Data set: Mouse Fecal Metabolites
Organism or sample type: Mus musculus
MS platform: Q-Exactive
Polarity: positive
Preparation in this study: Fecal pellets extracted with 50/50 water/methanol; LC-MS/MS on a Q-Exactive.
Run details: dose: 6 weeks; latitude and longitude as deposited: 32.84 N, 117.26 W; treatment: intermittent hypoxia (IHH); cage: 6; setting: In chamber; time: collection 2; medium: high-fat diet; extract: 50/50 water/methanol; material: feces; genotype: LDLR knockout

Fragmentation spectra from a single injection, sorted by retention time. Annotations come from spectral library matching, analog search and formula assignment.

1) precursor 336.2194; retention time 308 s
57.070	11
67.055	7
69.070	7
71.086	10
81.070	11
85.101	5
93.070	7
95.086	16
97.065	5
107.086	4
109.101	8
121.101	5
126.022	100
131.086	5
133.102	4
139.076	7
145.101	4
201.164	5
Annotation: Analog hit: FA 15:1 amide of taurine | [M+H]+ | delta -12.0000 | -C. Ion C16H34NO4S+, neutral C16H33NO4S. Treat the relationship as a lead only.
Peak formulas, by exact mass: 126.022 = C2H8NO3S+ | 121.101 = C9H13+ | 109.101 = C8H13+ | 107.086 = C8H11+ | 97.065 = C6H9O+ | 95.086 = C7H11+ | 93.070 = C7H9+ | 85.101 = C6H13+ | 81.070 = C6H9+ | 71.086 = C5H11+ | 69.070 = C5H9+ | 67.055 = C5H7+ | 57.070 = C4H9+

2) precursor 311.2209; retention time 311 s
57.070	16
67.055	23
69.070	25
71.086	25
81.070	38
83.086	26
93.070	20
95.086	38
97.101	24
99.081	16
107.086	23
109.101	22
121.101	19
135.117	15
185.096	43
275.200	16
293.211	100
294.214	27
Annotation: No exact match. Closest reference: FA 18:2;O ([M+H-H2O]+ 279.2319), shifted by +31.9898 (+O2). That gives C18H31O4+. The scaffold is a hypothesis.
Peak formulas, by exact mass: 293.211 = C18H29O3+ loss of H2O | 275.200 = C18H27O2+ loss of 2 H2O | 135.117 = C10H15+ loss of C8H16O4 | 121.101 = C9H13+ loss of C9H18O4 | 109.101 = C8H13+ | 107.086 = C8H11+ | 99.081 = C6H11O+ | 97.101 = C7H13+ | 95.086 = C7H11+ | 93.070 = C7H9+ | 83.086 = C6H11+ | 81.070 = C6H9+ | 71.086 = C5H11+ | 69.070 = C5H9+ | 67.055 = C5H7+ | 57.070 = C4H9+

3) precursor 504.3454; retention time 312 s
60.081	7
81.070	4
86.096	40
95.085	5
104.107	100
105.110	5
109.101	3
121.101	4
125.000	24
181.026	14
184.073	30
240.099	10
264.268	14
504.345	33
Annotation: Likely formula C26H50NO6P ([M+H]+, ion C26H51NO6P+). Likely class: Glycerophospholipids.
Peak formulas, by exact mass: 504.345 = C26H51NO6P+ (precursor) | 264.268 = C18H34N+ | 240.099 = C8H19NO5P+ | 184.073 = C5H15NO4P+ | 181.026 = C5H10O5P+ | 125.000 = C2H6O4P+ | 104.107 = C5H14NO+ | 95.085 = C7H11+ | 86.096 = C5H12N+ | 60.081 = C3H10N+

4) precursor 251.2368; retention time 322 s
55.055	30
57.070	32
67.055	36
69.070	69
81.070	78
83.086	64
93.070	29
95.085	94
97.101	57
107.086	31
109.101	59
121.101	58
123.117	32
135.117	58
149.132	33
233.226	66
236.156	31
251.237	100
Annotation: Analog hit: FA 16:1 | [M+H-H2O]+ | delta +14.0157 | +CH2. Ion formula C17H31O+. Most simply one more CH2 (methylated form or homolog), position undetermined.
Peak formulas, by exact mass: 251.237 = C17H31O+ (precursor) | 233.226 = C17H29+ loss of H2O | 149.132 = C11H17+ loss of C6H14O | 135.117 = C10H15+ loss of C7H16O | 123.117 = C9H15+ loss of C8H16O | 121.101 = C9H13+ loss of C8H18O | 109.101 = C8H13+ loss of C9H18O | 107.086 = C8H11+ loss of C9H20O | 97.101 = C7H13+ loss of C10H18O | 95.085 = C7H11+ loss of C10H20O | 93.070 = C7H9+ loss of C10H22O | 83.086 = C6H11+ loss of C11H20O | 81.070 = C6H9+ loss of C11H22O | 69.070 = C5H9+ loss of C12H22O | 67.055 = C5H7+ loss of C12H24O | 57.070 = C4H9+ loss of C13H22O | 55.055 = C4H7+ loss of C13H24O

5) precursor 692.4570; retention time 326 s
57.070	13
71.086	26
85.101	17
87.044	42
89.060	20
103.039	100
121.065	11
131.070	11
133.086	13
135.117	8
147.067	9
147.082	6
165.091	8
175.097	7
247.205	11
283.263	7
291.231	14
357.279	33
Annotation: Likely formula C35H62O12 ([M+NH4]+, ion C35H66NO12+).
Chance of each structure for C35H62O12 [M+NH4]+: 48% CCCCCCCCCc1ccc(OCCOCCOCCOCCOCCOCCOCCOCCOCCOCC(=O)O)cc1 | 7% CCC(C)CCC(CC)c1ccc(OCCOCCOCCOCCOCCOCCOCCOCCOCCOCC(=O)O)cc1 | 45% other
Peak formulas, by exact mass: 357.279 = C24H37O2+ | 291.231 = C19H31O2+ | 283.263 = C18H35O2+ | 247.205 = C17H27O+ | 175.097 = C8H15O4+ | 165.091 = C10H13O2+ | 135.117 = C10H15+ | 133.086 = C6H13O3+ | 131.070 = C6H11O3+ | 121.065 = C8H9O+ | 103.039 = C4H7O3+ | 89.060 = C4H9O2+ | 87.044 = C4H7O2+ | 85.101 = C6H13+ | 71.086 = C5H11+ | 57.070 = C4H9+

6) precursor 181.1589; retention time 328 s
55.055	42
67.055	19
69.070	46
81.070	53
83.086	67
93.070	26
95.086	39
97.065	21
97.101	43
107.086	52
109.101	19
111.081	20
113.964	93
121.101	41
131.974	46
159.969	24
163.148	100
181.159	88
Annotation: Composition C12H21O+; not identified further.
Peak formulas, by exact mass: 181.159 = C12H21O+ (precursor) | 163.148 = C12H19+ loss of H2O | 121.101 = C9H13+ loss of C3H8O | 111.081 = C7H11O+ loss of C5H10 | 109.101 = C8H13+ loss of C4H8O | 107.086 = C8H11+ loss of C4H10O | 97.101 = C7H13+ loss of C5H8O | 97.065 = C6H9O+ loss of C6H12 | 95.086 = C7H11+ loss of C5H10O | 93.070 = C7H9+ loss of C5H12O | 83.086 = C6H11+ loss of C6H10O | 81.070 = C6H9+ loss of C6H12O | 69.070 = C5H9+ loss of C7H12O | 67.055 = C5H7+ loss of C7H14O | 55.055 = C4H7+ loss of C8H14O

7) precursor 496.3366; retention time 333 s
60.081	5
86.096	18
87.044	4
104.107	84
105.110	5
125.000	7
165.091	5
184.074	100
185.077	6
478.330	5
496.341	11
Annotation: [M+H]+ of LPC 16:0, C24H50NO7P; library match, given at the level the spectrum supports. Compound class: lysophosphatidylcholine.
Peak formulas, by exact mass: 496.341 = C24H51NO7P+ (precursor) | 478.330 = C24H49NO6P+ loss of H2O | 184.074 = C5H15NO4P+ | 125.000 = C2H6O4P+ | 104.107 = C5H14NO+ | 86.096 = C5H12N+ | 60.081 = C3H10N+

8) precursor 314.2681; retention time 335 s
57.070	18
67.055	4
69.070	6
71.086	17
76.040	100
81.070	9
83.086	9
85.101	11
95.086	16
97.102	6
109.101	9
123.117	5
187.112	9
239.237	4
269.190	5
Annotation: Level 2: N-palmitoylglycine | C18H35NO3 | [M+H]+ | CCCCCCCCCCCCCCCC(=O)NCC(=O)O Branching and double-bond position are not determined by this spectrum. Belongs to Organic acids and derivatives / Carboxylic acids and derivatives.
Peak formulas, by exact mass: 123.117 = C9H15+ loss of C9H21NO3 | 109.101 = C8H13+ | 97.102 = C7H13+ | 95.086 = C7H11+ | 85.101 = C6H13+ | 83.086 = C6H11+ | 81.070 = C6H9+ | 76.040 = C2H6NO2+ | 71.086 = C5H11+ | 69.070 = C5H9+ | 67.055 = C5H7+ | 57.070 = C4H9+

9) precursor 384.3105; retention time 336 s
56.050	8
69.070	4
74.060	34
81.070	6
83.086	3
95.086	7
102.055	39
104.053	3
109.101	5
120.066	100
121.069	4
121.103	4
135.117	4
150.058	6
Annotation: FA 18:1 amide of threonine, C22H41NO4, [M+H]+ (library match). Ambiguous: FA 18:1 amide of homoserine fits too. Compound class: N-acyl amide.
Peak formulas, by exact mass: 135.117 = C10H15+ | 120.066 = C4H10NO3+ | 109.101 = C8H13+ | 102.055 = C4H8NO2+ | 95.086 = C7H11+ | 83.086 = C6H11+ | 81.070 = C6H9+ | 74.060 = C3H8NO+ | 69.070 = C5H9+ | 56.050 = C3H6N+

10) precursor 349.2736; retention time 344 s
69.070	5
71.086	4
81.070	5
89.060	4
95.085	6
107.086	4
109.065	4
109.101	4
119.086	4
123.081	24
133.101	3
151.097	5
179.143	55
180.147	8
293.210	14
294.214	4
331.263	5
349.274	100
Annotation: Likely formula C22H36O3 ([M+H]+, ion C22H37O3+).
Chance of each structure for C22H36O3 [M+H]+: 38% 12,15-Epoxy-13,14-dimethyleicosa-10,12,14-trienoic acid, CCCCCc1oc(C=CCCCCCCCCC(=O)O)c(C)c1C | 62% other
Peak formulas, by exact mass: 349.274 = C22H37O3+ (precursor) | 331.263 = C22H35O2+ loss of H2O | 293.210 = C18H29O3+ loss of C4H8 | 179.143 = C12H19O+ loss of C10H18O2 | 133.101 = C10H13+ | 123.081 = C8H11O+ | 119.086 = C9H11+ | 109.101 = C8H13+ | 109.065 = C7H9O+ | 107.086 = C8H11+ | 95.085 = C7H11+ | 81.070 = C6H9+ | 71.086 = C5H11+ | 69.070 = C5H9+

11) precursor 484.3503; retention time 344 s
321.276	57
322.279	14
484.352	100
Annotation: No annotation.

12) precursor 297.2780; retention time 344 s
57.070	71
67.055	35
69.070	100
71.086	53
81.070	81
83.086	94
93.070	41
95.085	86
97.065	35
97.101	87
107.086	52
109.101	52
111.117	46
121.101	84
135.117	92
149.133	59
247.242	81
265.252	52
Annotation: Composition C19H37O2+; not identified further. Likely class: Fatty Acyls.
Peak formulas, by exact mass: 265.252 = C18H33O+ loss of CH4O | 247.242 = C18H31+ loss of CH6O2 | 149.133 = C11H17+ loss of C8H20O2 | 135.117 = C10H15+ loss of C9H22O2 | 121.101 = C9H13+ loss of C10H24O2 | 111.117 = C8H15+ loss of C11H22O2 | 109.101 = C8H13+ loss of C11H24O2 | 107.086 = C8H11+ loss of C11H26O2 | 97.101 = C7H13+ | 97.065 = C6H9O+ | 95.085 = C7H11+ | 93.070 = C7H9+ | 83.086 = C6H11+ | 81.070 = C6H9+ | 71.086 = C5H11+ | 69.070 = C5H9+ | 67.055 = C5H7+ | 57.070 = C4H9+

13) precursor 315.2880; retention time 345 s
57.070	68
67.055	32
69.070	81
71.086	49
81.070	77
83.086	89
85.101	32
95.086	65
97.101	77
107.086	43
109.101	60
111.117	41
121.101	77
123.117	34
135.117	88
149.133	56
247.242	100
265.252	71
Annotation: Likely formula C19H38O3 ([M+H]+, ion C19H39O3+). Likely class: Fatty Acyls.
Peak formulas, by exact mass: 265.252 = C18H33O+ loss of CH6O2 | 247.242 = C18H31+ loss of CH8O3 | 149.133 = C11H17+ loss of C8H22O3 | 135.117 = C10H15+ loss of C9H24O3 | 123.117 = C9H15+ loss of C10H24O3 | 121.101 = C9H13+ loss of C10H26O3 | 111.117 = C8H15+ | 109.101 = C8H13+ | 107.086 = C8H11+ | 97.101 = C7H13+ | 95.086 = C7H11+ | 85.101 = C6H13+ | 83.086 = C6H11+ | 81.070 = C6H9+ | 71.086 = C5H11+ | 69.070 = C5H9+ | 67.055 = C5H7+ | 57.070 = C4H9+

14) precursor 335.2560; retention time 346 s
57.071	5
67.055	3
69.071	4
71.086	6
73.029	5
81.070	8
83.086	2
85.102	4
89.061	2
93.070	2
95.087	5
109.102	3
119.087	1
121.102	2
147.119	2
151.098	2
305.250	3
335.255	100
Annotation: Composition C19H36NaO3+; not identified further. Likely class: Fatty Acyls. Another ion of the same compound would help confirm this.
Peak formulas, by exact mass: 335.255 = C19H36NaO3+ (precursor) | 121.102 = C9H13+ | 109.102 = C8H13+ | 95.087 = C7H11+ | 93.070 = C7H9+ | 85.102 = C6H13+ | 83.086 = C6H11+ | 81.070 = C6H9+ | 73.029 = C3H5O2+ | 71.086 = C5H11+ | 69.071 = C5H9+ | 67.055 = C5H7+ | 57.071 = C4H9+

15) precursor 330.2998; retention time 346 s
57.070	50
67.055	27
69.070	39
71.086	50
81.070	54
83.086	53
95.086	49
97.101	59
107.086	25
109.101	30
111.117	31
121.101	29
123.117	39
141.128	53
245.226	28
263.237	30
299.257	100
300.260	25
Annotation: Likely formula C19H36O3 ([M+NH4]+, ion C19H40NO3+).
Peak formulas, by exact mass: 299.257 = C18H35O3+ loss of CH5N | 263.237 = C18H31O+ loss of CH9NO2 | 245.226 = C18H29+ loss of CH11NO3 | 141.128 = C9H17O+ loss of C10H23NO2 | 123.117 = C9H15+ | 121.101 = C9H13+ | 111.117 = C8H15+ | 109.101 = C8H13+ | 107.086 = C8H11+ | 97.101 = C7H13+ | 95.086 = C7H11+ | 83.086 = C6H11+ | 81.070 = C6H9+ | 71.086 = C5H11+ | 69.070 = C5H9+ | 67.055 = C5H7+ | 57.070 = C4H9+

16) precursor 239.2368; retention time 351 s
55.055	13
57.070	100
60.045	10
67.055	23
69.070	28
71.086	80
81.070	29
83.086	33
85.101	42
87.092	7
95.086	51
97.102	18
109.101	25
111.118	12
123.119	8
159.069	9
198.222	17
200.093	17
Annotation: Composition C16H31O+; not identified further. Likely class: Fatty Acyls.
Peak formulas, by exact mass: 111.118 = C8H15+ loss of C8H16O | 109.101 = C8H13+ loss of C8H18O | 97.102 = C7H13+ loss of C9H18O | 95.086 = C7H11+ loss of C9H20O | 85.101 = C6H13+ loss of C10H18O | 83.086 = C6H11+ loss of C10H20O | 81.070 = C6H9+ loss of C10H22O | 71.086 = C5H11+ loss of C11H20O | 69.070 = C5H9+ loss of C11H22O | 67.055 = C5H7+ loss of C11H24O | 57.070 = C4H9+ loss of C12H22O | 55.055 = C4H7+ loss of C12H24O

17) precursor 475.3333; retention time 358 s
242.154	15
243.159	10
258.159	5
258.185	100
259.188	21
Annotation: No confident match or formula.

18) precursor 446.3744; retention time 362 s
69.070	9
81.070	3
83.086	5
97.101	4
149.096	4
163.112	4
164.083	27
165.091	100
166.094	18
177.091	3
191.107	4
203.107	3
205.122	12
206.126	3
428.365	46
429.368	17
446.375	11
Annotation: Formula C27H47N3O2 ([M+H]+), rings plus double bonds: 6. No structure assigned.
Peak formulas, by exact mass: 446.375 = C27H48N3O2+ (precursor) | 428.365 = C27H46N3O+ loss of H2O | 205.122 = C13H17O2+ | 165.091 = C10H13O2+ | 164.083 = C10H12O2+• | 83.086 = C6H11+ | 69.070 = C5H9+
